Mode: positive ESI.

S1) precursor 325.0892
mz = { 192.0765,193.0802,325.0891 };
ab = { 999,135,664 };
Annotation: C13H18NaO8+; most likely C13H18O8 as [M+Na]+. No structure assigned. Likely class: Organooxygen compounds. Another ion of the same compound would help confirm this. Estimated probability 0.93. RT 0.5 min.

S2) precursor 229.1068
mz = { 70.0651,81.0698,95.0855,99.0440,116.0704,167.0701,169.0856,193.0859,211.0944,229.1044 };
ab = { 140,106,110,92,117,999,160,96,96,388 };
ann = ["","C6H9+","C7H11+","C5H7O2+","","C9H11O3+ (loss of C2H6O2)","C9H13O3+ (loss of C2H4O2)","C11H13O3+ (loss of 2 H2O)","","C11H17O5+ (precursor)"]
Annotation: Best formula C11H16O5 as [M+H]+; not identified further. RT 0.6 min.

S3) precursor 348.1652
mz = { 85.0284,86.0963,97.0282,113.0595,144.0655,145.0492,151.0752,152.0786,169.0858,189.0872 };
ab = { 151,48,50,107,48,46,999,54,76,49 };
ann = ["C4H5O2+","","C5H5O2+","C6H9O2+","","C6H9O4+","C9H11O2+","","C9H13O3+",""]
Annotation: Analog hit: 3-[4-[(2S,3R,4S,5S,6R)-3,4,5-trihydroxy-6-(hydroxymethyl)oxan-2-yl]oxyphenyl]prop-2-enoic acid | O=C(O)C=Cc1ccc(OC2OC(CO)C(O)C(O)C2O)cc1 | [M+NH4]+ | delta +4.0313 | +H4. (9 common, 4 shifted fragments) Likely C15H22O8, observed as [M+NH4]+. The link is tentative. RT 0.8 min.

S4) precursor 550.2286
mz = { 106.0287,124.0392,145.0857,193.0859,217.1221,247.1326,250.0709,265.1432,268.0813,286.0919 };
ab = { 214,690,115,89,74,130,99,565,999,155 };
ann = ["C6H4NO+","C6H6NO2+","C7H13O3+","C11H13O3+","C14H17O2+","C15H19O3+","C12H12NO5+","C15H21O4+","C12H14NO6+","C12H16NO7+"]
Annotation: The ion is C27H36NO11+. Estimated probability 0.98. RT 3.5 min.

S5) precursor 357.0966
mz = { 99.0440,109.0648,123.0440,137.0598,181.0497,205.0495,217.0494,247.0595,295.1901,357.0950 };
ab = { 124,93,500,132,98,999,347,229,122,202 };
ann = ["C5H7O2+","C7H9O+","C7H7O2+","C8H9O2+","C9H9O4+","C11H9O4+","C12H9O4+","C13H11O5+","","C19H17O7+ (precursor)"]
Annotation: The ion is C19H17O7+. Likely class: Flavonoids. Estimated probability 1.00. RT 3.6 min.

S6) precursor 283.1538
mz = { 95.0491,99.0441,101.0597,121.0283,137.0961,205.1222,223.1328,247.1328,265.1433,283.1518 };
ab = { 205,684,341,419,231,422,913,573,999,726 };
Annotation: Unassigned. RT 3.7 min.

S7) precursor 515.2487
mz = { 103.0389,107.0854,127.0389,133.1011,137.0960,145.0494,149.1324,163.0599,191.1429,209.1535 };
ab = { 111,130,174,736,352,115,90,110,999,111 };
ann = ["C4H7O3+","C8H11+","C6H7O3+","C10H13+","C9H13O+","C6H9O4+","C11H17+","C6H11O5+","C13H19O+","C13H21O2+"]
Annotation: The ion is C25H39O11+. Likely class: Saccharolipids. Estimated probability 1.00. RT 3.7 min.

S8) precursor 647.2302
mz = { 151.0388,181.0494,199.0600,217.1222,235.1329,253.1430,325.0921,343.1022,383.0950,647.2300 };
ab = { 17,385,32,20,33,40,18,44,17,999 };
ann = ["C8H7O3+","C9H9O4+","C9H11O5+","C14H17O2+","C14H19O3+","C14H21O4+","C15H17O8+","C15H19O9+","C15H20NaO10+","C30H40NaO14+ (precursor)"]
Annotation: C30H40NaO14+; most likely C30H40O14 as [M+Na]+. No structure assigned. Estimated probability 0.91. RT 3.8 min.
Candidates for C30H40O14 [M+Na]+, with the chance of each: COc1cc(C(=O)OCC2OC(OC3CC4(C)COC(C)(C3)C4(O)C=CC(C)=CC(=O)O)C(O)C(O)C2O)cc(OC)c1O (40%); other (60%)

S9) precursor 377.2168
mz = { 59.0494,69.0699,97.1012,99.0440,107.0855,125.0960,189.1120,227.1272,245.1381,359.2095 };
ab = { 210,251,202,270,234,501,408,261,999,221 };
ann = ["C3H7O+","C5H9+","C7H13+","C5H7O2+","C8H11+","","C9H17O4+","C12H19O4+","C12H21O5+",""]
Annotation: Best ion formula, uncertain: C18H33O8+. Another ion of the same compound would help confirm this. Estimated probability 0.77. RT 4.2 min.

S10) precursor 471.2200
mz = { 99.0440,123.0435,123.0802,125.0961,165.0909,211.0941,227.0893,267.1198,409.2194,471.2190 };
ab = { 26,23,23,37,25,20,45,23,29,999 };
ann = ["C5H7O2+","C7H7O2+","","","C10H13O2+","C9H16NaO4+","C9H16NaO5+","C12H20NaO5+","C20H34NaO7+ (loss of CH2O3)","C21H36NaO10+ (precursor)"]
Annotation: C21H36NaO10+; most likely C21H36O10 as [M+Na]+. No structure assigned. Estimated probability 0.93. RT 4.2 min.

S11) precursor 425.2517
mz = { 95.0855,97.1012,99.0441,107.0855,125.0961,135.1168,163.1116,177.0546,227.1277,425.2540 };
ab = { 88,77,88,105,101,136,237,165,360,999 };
ann = ["C7H11+","C7H13+","C5H7O2+","C8H11+","","C10H15+","C11H15O+","C10H9O3+","C12H19O4+","C23H37O7+ (precursor)"]
Annotation: Formula only (level 4): ion C23H37O7+; adduct uncertain. RT 5.1 min.

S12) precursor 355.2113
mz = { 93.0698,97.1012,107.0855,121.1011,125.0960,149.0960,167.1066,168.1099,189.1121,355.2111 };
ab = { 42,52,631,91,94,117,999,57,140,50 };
ann = ["C7H9+","C7H13+","C8H11+","","","C10H13O+","C10H15O2+","","C9H17O4+","C19H31O6+ (precursor)"]
Annotation: The ion is C19H31O6+. Estimated probability 0.98. RT 5.2 min.

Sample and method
Source given for the study: built environment
Acquired on: Q Exactive
Sample: extract: 50% ethanol; method: C18 positive ESI Q Exactive Plus
Data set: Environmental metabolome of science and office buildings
